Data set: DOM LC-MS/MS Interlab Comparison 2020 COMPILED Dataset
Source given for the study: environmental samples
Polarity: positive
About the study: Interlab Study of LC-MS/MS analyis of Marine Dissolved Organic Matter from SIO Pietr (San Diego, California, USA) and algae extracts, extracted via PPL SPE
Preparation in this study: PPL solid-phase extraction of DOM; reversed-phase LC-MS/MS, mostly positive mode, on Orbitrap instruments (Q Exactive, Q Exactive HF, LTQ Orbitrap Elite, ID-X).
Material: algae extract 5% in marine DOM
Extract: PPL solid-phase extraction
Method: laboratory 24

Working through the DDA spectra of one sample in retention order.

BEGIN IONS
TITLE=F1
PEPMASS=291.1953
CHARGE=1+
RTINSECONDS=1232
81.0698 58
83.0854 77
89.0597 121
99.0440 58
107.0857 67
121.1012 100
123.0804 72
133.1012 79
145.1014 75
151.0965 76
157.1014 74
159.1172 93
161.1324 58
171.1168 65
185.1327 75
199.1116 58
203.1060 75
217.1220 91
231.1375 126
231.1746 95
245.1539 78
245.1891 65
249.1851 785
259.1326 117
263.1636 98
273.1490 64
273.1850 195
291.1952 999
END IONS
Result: The ion is C18H27O3+. Confidence 0.99.
Peak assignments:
- 81.0698: C6H9+
- 83.0854: C6H11+
- 99.0440: C5H7O2+
- 107.0857: C8H11+
- 121.1012: C9H13+
- 123.0804: C8H11O+
- 133.1012: C10H13+
- 145.1014: C11H13+
- 157.1014: C12H13+
- 159.1172: C12H15+
- 161.1324: C12H17+
- 171.1168: C13H15+
- 185.1327: C14H17+
- 203.1060: C13H15O2+
- 217.1220: C14H17O2+
- 231.1375: C15H19O2+
- 231.1746: C16H23O+
- 245.1539: C16H21O2+
- 249.1851: C16H25O2+
- 263.1636: C16H23O3+
- 273.1850: C18H25O2+
- 291.1952: precursor

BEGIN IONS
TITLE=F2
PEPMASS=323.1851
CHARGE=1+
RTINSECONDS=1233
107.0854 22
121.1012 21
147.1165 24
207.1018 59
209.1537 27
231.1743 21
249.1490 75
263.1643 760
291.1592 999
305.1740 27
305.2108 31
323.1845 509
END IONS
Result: C18H27O5+; most likely C18H26O5 as [M+H]+. No structure assigned. Confidence 0.97.
Peak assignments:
- 207.1018: C12H15O3+
- 249.1490: C15H21O3+
- 263.1643: C16H23O3+
- 291.1592: C17H23O4+
- 323.1845: precursor

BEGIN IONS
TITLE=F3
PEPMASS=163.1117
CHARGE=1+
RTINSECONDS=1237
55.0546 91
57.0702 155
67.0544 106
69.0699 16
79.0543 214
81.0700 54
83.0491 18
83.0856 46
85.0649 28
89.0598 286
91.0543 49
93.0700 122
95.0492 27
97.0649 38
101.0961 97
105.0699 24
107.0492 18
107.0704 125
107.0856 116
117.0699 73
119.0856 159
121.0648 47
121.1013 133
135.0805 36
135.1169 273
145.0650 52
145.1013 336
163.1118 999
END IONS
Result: The ion is C11H15O+. Confidence 1.00.
Peak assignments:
- 55.0546: C4H7+
- 57.0702: C4H9+
- 67.0544: C5H7+
- 69.0699: C5H9+
- 79.0543: C6H7+
- 81.0700: C6H9+
- 83.0491: C5H7O+
- 83.0856: C6H11+
- 85.0649: C5H9O+
- 91.0543: C7H7+
- 93.0700: C7H9+
- 95.0492: C6H7O+
- 97.0649: C6H9O+
- 105.0699: C8H9+
- 107.0492: C7H7O+
- 107.0856: C8H11+
- 117.0699: C9H9+
- 119.0856: C9H11+
- 121.0648: C8H9O+
- 121.1013: C9H13+
- 135.0805: C9H11O+
- 135.1169: C10H15+
- 145.1013: C11H13+
- 163.1118: precursor

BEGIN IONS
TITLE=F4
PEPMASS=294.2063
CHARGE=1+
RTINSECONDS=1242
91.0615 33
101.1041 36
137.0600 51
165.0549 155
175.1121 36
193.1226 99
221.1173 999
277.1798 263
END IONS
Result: The ion is C17H28NO3+. Confidence 1.00.
Peak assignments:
- 137.0600: C8H9O2+
- 165.0549: C9H9O3+
- 193.1226: C12H17O2+
- 221.1173: C13H17O3+
- 277.1798: C17H25O3+

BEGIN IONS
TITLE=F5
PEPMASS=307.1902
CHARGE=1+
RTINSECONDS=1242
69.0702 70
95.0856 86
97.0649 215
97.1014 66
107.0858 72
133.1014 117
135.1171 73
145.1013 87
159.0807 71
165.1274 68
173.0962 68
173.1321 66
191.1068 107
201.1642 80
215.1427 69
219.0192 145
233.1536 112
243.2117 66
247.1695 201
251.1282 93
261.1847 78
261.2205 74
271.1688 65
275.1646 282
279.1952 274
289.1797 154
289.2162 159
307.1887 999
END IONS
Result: Unassigned.

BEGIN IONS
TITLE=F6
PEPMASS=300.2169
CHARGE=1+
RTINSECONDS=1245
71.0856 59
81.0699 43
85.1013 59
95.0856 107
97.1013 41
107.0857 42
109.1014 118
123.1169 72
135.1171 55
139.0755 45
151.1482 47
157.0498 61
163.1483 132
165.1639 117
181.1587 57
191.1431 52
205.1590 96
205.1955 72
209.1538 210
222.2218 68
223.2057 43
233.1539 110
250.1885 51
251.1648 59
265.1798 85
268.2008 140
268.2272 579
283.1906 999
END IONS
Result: The ion is C16H30NO4+. Confidence 1.00.
Peak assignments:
- 71.0856: C5H11+
- 81.0699: C6H9+
- 85.1013: C6H13+
- 95.0856: C7H11+
- 97.1013: C7H13+
- 107.0857: C8H11+
- 109.1014: C8H13+
- 123.1169: C9H15+
- 135.1171: C10H15+
- 139.0755: C8H11O2+
- 151.1482: C11H19+
- 157.0498: C7H9O4+
- 163.1483: C12H19+
- 165.1639: C12H21+
- 181.1587: C12H21O+
- 191.1431: C13H19O+
- 205.1590: C14H21O+
- 205.1955: C15H25+
- 209.1538: C13H21O2+
- 222.2218: C15H28N+
- 223.2057: C15H27O+
- 233.1539: C15H21O2+
- 251.1648: C15H23O3+
- 265.1798: C16H25O3+
- 283.1906: C16H27O4+

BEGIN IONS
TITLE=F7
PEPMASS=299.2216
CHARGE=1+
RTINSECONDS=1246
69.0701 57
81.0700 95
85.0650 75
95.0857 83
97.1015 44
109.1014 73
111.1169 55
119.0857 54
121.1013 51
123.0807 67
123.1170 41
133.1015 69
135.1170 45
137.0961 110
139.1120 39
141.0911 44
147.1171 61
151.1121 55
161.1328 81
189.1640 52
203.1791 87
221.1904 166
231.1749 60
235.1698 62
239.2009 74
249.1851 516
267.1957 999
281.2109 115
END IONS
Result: C17H31O4+; most likely C17H30O4 as [M+H]+. No structure assigned. Confidence 0.96.
Peak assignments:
- 69.0701: C5H9+
- 81.0700: C6H9+
- 85.0650: C5H9O+
- 95.0857: C7H11+
- 97.1015: C7H13+
- 109.1014: C8H13+
- 111.1169: C8H15+
- 119.0857: C9H11+
- 121.1013: C9H13+
- 123.0807: C8H11O+
- 123.1170: C9H15+
- 133.1015: C10H13+
- 135.1170: C10H15+
- 137.0961: C9H13O+
- 141.0911: C8H13O2+
- 147.1171: C11H15+
- 151.1121: C10H15O+
- 161.1328: C12H17+
- 189.1640: C14H21+
- 203.1791: C15H23+
- 221.1904: C15H25O+
- 231.1749: C16H23O+
- 235.1698: C15H23O2+
- 239.2009: C15H27O2+
- 249.1851: C16H25O2+
- 267.1957: C16H27O3+
- 281.2109: C17H29O3+

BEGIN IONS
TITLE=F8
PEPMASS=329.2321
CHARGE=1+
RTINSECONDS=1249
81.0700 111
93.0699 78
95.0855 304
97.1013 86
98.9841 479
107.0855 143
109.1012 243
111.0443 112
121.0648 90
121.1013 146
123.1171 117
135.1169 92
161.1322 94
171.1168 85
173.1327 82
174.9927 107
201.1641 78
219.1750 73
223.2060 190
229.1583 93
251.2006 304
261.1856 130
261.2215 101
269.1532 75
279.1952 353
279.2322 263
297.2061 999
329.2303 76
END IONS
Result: The ion is C18H33O5+. Confidence 0.92.
Peak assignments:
- 81.0700: C6H9+
- 93.0699: C7H9+
- 95.0855: C7H11+
- 97.1013: C7H13+
- 107.0855: C8H11+
- 109.1012: C8H13+
- 111.0443: C6H7O2+
- 121.0648: C8H9O+
- 121.1013: C9H13+
- 123.1171: C9H15+
- 135.1169: C10H15+
- 161.1322: C12H17+
- 171.1168: C13H15+
- 173.1327: C13H17+
- 201.1641: C15H21+
- 219.1750: C15H23O+
- 223.2060: C15H27O+
- 229.1583: C16H21O+
- 251.2006: C16H27O2+
- 261.1856: C17H25O2+
- 279.1952: C17H27O3+
- 297.2061: C17H29O4+
- 329.2303: precursor

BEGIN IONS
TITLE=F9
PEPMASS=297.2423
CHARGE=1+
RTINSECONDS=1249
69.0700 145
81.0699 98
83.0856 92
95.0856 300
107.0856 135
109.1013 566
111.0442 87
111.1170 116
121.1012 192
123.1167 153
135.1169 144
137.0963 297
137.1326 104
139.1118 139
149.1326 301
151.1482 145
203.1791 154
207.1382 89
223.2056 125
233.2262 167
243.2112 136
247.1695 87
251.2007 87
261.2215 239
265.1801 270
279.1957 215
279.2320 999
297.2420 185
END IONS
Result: The ion is C18H33O3+. Confidence 1.00.
Peak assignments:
- 69.0700: C5H9+
- 81.0699: C6H9+
- 83.0856: C6H11+
- 95.0856: C7H11+
- 107.0856: C8H11+
- 109.1013: C8H13+
- 111.0442: C6H7O2+
- 111.1170: C8H15+
- 121.1012: C9H13+
- 123.1167: C9H15+
- 135.1169: C10H15+
- 137.0963: C9H13O+
- 137.1326: C10H17+
- 139.1118: C9H15O+
- 149.1326: C11H17+
- 151.1482: C11H19+
- 203.1791: C15H23+
- 223.2056: C15H27O+
- 233.2262: C17H29+
- 243.2112: C18H27+
- 251.2007: C16H27O2+
- 261.2215: C18H29O+
- 279.2320: C18H31O2+
- 297.2420: precursor

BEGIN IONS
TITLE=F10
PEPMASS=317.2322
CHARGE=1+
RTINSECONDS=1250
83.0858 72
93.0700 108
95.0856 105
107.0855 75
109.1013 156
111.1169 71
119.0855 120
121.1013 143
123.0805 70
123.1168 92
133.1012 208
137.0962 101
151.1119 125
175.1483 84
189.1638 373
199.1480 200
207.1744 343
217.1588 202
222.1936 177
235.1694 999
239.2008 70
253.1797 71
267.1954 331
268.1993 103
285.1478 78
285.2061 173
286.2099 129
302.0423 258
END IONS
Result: C17H33O5+; most likely C17H32O5 as [M+H]+. No structure assigned. Confidence 0.98.
Peak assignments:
- 83.0858: C6H11+
- 93.0700: C7H9+
- 95.0856: C7H11+
- 107.0855: C8H11+
- 109.1013: C8H13+
- 111.1169: C8H15+
- 119.0855: C9H11+
- 121.1013: C9H13+
- 123.0805: C8H11O+
- 123.1168: C9H15+
- 133.1012: C10H13+
- 137.0962: C9H13O+
- 151.1119: C10H15O+
- 189.1638: C14H21+
- 199.1480: C15H19+
- 207.1744: C14H23O+
- 217.1588: C15H21O+
- 235.1694: C15H23O2+
- 239.2008: C15H27O2+
- 253.1797: C15H25O3+
- 267.1954: C16H27O3+
- 285.2061: C16H29O4+

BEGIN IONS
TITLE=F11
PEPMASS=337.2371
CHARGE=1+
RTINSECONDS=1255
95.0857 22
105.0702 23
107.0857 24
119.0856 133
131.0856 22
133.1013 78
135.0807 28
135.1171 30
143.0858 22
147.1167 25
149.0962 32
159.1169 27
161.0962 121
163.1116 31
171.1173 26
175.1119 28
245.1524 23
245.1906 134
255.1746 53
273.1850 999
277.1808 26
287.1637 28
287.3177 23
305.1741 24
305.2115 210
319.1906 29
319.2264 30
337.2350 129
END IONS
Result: The ion is C20H33O4+. Confidence 1.00.
Peak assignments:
- 119.0856: C9H11+
- 133.1013: C10H13+
- 161.0962: C11H13O+
- 245.1906: C17H25O+
- 255.1746: C18H23O+
- 273.1850: C18H25O2+
- 305.2115: C19H29O3+
- 337.2350: precursor

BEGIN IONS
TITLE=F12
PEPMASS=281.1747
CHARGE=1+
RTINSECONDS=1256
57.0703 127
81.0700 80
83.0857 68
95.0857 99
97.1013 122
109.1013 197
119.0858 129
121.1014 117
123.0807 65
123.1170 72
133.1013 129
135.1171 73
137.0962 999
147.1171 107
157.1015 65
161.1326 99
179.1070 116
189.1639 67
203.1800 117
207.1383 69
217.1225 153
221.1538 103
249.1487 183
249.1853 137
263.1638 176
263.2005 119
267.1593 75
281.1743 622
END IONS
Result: The ion is C16H25O4+. Confidence 0.99.
Peak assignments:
- 57.0703: C4H9+
- 81.0700: C6H9+
- 83.0857: C6H11+
- 95.0857: C7H11+
- 97.1013: C7H13+
- 109.1013: C8H13+
- 119.0858: C9H11+
- 121.1014: C9H13+
- 123.0807: C8H11O+
- 123.1170: C9H15+
- 133.1013: C10H13+
- 135.1171: C10H15+
- 137.0962: C9H13O+
- 147.1171: C11H15+
- 161.1326: C12H17+
- 179.1070: C11H15O2+
- 189.1639: C14H21+
- 203.1800: C15H23+
- 207.1383: C13H19O2+
- 217.1225: C14H17O2+
- 221.1538: C14H21O2+
- 249.1487: C15H21O3+
- 263.1638: C16H23O3+
- 267.1593: C15H23O4+
- 281.1743: precursor

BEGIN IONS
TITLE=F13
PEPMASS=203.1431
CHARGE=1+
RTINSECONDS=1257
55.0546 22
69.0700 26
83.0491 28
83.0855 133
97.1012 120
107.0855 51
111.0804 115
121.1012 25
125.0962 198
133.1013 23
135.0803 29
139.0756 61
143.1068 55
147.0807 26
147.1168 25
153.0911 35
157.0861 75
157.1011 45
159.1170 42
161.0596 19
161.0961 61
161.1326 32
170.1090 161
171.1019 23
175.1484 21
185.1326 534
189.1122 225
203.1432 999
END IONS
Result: The ion is C14H19O+. Confidence 1.00.
Peak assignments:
- 55.0546: C4H7+
- 69.0700: C5H9+
- 83.0491: C5H7O+
- 83.0855: C6H11+
- 97.1012: C7H13+
- 107.0855: C8H11+
- 111.0804: C7H11O+
- 121.1012: C9H13+
- 125.0962: C8H13O+
- 133.1013: C10H13+
- 135.0803: C9H11O+
- 147.0807: C10H11O+
- 147.1168: C11H15+
- 157.1011: C12H13+
- 159.1170: C12H15+
- 161.0961: C11H13O+
- 161.1326: C12H17+
- 170.1090: C13H14+•
- 185.1326: C14H17+
- 203.1432: precursor

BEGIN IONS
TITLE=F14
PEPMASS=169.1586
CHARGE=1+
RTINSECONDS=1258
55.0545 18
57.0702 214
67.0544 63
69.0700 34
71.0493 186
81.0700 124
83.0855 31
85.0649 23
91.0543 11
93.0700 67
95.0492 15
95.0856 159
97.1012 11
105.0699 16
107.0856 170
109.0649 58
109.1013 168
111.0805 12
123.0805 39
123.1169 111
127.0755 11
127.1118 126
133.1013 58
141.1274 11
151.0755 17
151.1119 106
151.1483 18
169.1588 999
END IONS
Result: The ion is C11H21O+. Possibly formed in the source. Confidence 1.00.
Peak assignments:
- 55.0545: C4H7+
- 57.0702: C4H9+
- 67.0544: C5H7+
- 69.0700: C5H9+
- 71.0493: C4H7O+
- 81.0700: C6H9+
- 83.0855: C6H11+
- 85.0649: C5H9O+
- 95.0856: C7H11+
- 97.1012: C7H13+
- 107.0856: C8H11+
- 109.1013: C8H13+
- 111.0805: C7H11O+
- 123.1169: C9H15+
- 127.1118: C8H15O+
- 141.1274: C9H17O+
- 151.1483: C11H19+
- 169.1588: precursor

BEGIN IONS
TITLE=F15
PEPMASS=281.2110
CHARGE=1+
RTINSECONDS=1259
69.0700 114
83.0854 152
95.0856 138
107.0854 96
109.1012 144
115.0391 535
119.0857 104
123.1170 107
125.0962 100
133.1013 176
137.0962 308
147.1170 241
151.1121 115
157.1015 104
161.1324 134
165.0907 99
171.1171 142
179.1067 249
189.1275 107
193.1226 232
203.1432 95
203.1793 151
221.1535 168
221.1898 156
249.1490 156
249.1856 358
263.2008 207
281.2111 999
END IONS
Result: The ion is C17H29O3+. Confidence 1.00.
Peak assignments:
- 69.0700: C5H9+
- 83.0854: C6H11+
- 95.0856: C7H11+
- 107.0854: C8H11+
- 109.1012: C8H13+
- 115.0391: C5H7O3+
- 119.0857: C9H11+
- 123.1170: C9H15+
- 125.0962: C8H13O+
- 133.1013: C10H13+
- 137.0962: C9H13O+
- 147.1170: C11H15+
- 151.1121: C10H15O+
- 161.1324: C12H17+
- 165.0907: C10H13O2+
- 179.1067: C11H15O2+
- 193.1226: C12H17O2+
- 203.1432: C14H19O+
- 203.1793: C15H23+
- 221.1535: C14H21O2+
- 221.1898: C15H25O+
- 249.1856: C16H25O2+
- 263.2008: C17H27O2+
- 281.2111: precursor

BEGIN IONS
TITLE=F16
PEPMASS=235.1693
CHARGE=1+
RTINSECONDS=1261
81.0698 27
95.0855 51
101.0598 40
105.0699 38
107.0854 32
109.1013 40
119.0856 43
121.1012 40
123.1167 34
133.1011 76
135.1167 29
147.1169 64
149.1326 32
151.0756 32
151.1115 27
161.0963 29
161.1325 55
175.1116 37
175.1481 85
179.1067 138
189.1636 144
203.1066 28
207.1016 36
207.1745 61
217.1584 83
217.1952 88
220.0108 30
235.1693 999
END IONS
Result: The ion is C15H23O2+. Confidence 1.00.
Peak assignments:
- 81.0698: C6H9+
- 95.0855: C7H11+
- 101.0598: C5H9O2+
- 105.0699: C8H9+
- 107.0854: C8H11+
- 109.1013: C8H13+
- 119.0856: C9H11+
- 121.1012: C9H13+
- 123.1167: C9H15+
- 133.1011: C10H13+
- 135.1167: C10H15+
- 147.1169: C11H15+
- 149.1326: C11H17+
- 151.0756: C9H11O2+
- 151.1115: C10H15O+
- 161.0963: C11H13O+
- 161.1325: C12H17+
- 175.1116: C12H15O+
- 175.1481: C13H19+
- 179.1067: C11H15O2+
- 189.1636: C14H21+
- 207.1745: C14H23O+
- 217.1584: C15H21O+
- 235.1693: precursor

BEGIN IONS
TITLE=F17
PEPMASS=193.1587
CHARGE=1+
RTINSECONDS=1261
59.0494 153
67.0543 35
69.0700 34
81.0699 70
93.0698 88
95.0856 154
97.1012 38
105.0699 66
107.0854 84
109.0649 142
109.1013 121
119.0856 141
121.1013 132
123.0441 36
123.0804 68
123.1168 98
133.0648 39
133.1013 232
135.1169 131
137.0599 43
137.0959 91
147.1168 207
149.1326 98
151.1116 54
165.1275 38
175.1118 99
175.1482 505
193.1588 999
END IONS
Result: The ion is C13H21O+. Confidence 1.00.
Peak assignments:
- 59.0494: C3H7O+
- 67.0543: C5H7+
- 69.0700: C5H9+
- 81.0699: C6H9+
- 93.0698: C7H9+
- 95.0856: C7H11+
- 97.1012: C7H13+
- 105.0699: C8H9+
- 107.0854: C8H11+
- 109.0649: C7H9O+
- 109.1013: C8H13+
- 119.0856: C9H11+
- 121.1013: C9H13+
- 123.0804: C8H11O+
- 123.1168: C9H15+
- 133.1013: C10H13+
- 135.1169: C10H15+
- 137.0959: C9H13O+
- 147.1168: C11H15+
- 149.1326: C11H17+
- 151.1116: C10H15O+
- 165.1275: C11H17O+
- 175.1482: C13H19+
- 193.1588: precursor

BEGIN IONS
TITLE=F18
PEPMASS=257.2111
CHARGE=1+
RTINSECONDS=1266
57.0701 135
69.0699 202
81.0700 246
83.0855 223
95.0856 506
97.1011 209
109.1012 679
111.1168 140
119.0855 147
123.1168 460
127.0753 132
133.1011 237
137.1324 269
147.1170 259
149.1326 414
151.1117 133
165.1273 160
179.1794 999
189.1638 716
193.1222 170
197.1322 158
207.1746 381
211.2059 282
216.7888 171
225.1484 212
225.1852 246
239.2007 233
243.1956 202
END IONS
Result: The ion is C15H29O3+. Confidence 1.00.
Peak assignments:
- 57.0701: C4H9+
- 69.0699: C5H9+
- 81.0700: C6H9+
- 83.0855: C6H11+
- 95.0856: C7H11+
- 97.1011: C7H13+
- 109.1012: C8H13+
- 111.1168: C8H15+
- 119.0855: C9H11+
- 123.1168: C9H15+
- 127.0753: C7H11O2+
- 133.1011: C10H13+
- 137.1324: C10H17+
- 179.1794: C13H23+
- 189.1638: C14H21+
- 207.1746: C14H23O+
- 211.2059: C14H27O+
- 225.1852: C14H25O2+
- 239.2007: C15H27O2+
- 243.1956: C14H27O3+

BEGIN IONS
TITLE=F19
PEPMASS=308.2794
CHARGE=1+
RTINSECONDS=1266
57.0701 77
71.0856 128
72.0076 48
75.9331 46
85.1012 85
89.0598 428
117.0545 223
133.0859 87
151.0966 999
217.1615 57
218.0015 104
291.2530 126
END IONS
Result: C16H38NO4+; most likely C16H34O4 as [M+NH4]+. No structure assigned. Likely class: Organooxygen compounds. Confidence 0.96.
Peak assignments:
- 57.0701: C4H9+
- 71.0856: C5H11+
- 85.1012: C6H13+
- 117.0545: C5H9O3+
- 151.0966: C6H15O4+
- 291.2530: C16H35O4+
Possible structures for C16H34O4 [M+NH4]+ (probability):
- 2-[2-(2-decoxyethoxy)ethoxy]ethanol, CCCCCCCCCCOCCOCCOCCO (46%)
- 2-[2-(2-decan-2-yloxyethoxy)ethoxy]ethanol, CCCCCCCCC(C)OCCOCCOCCO (14%)
- something else (40%)

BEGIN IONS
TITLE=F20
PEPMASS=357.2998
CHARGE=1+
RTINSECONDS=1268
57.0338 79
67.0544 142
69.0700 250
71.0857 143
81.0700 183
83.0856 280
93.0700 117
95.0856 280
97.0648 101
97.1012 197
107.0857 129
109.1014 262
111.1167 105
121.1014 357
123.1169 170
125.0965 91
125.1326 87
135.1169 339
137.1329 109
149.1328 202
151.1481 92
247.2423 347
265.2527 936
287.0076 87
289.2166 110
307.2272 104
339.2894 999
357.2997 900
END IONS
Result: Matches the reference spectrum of MG 18:1: C21H40O4, ion [M+H]+. (monoacylglycerol).
Peak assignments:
- 57.0338: C3H5O+
- 67.0544: C5H7+
- 69.0700: C5H9+
- 71.0857: C5H11+
- 81.0700: C6H9+
- 83.0856: C6H11+
- 93.0700: C7H9+
- 95.0856: C7H11+
- 97.0648: C6H9O+
- 97.1012: C7H13+
- 107.0857: C8H11+
- 109.1014: C8H13+
- 111.1167: C8H15+
- 121.1014: C9H13+
- 123.1169: C9H15+
- 125.0965: C8H13O+
- 125.1326: C9H17+
- 135.1169: C10H15+
- 137.1329: C10H17+
- 149.1328: C11H17+
- 151.1481: C11H19+
- 247.2423: C18H31+
- 265.2527: C18H33O+
- 339.2894: C21H39O3+
- 357.2997: precursor
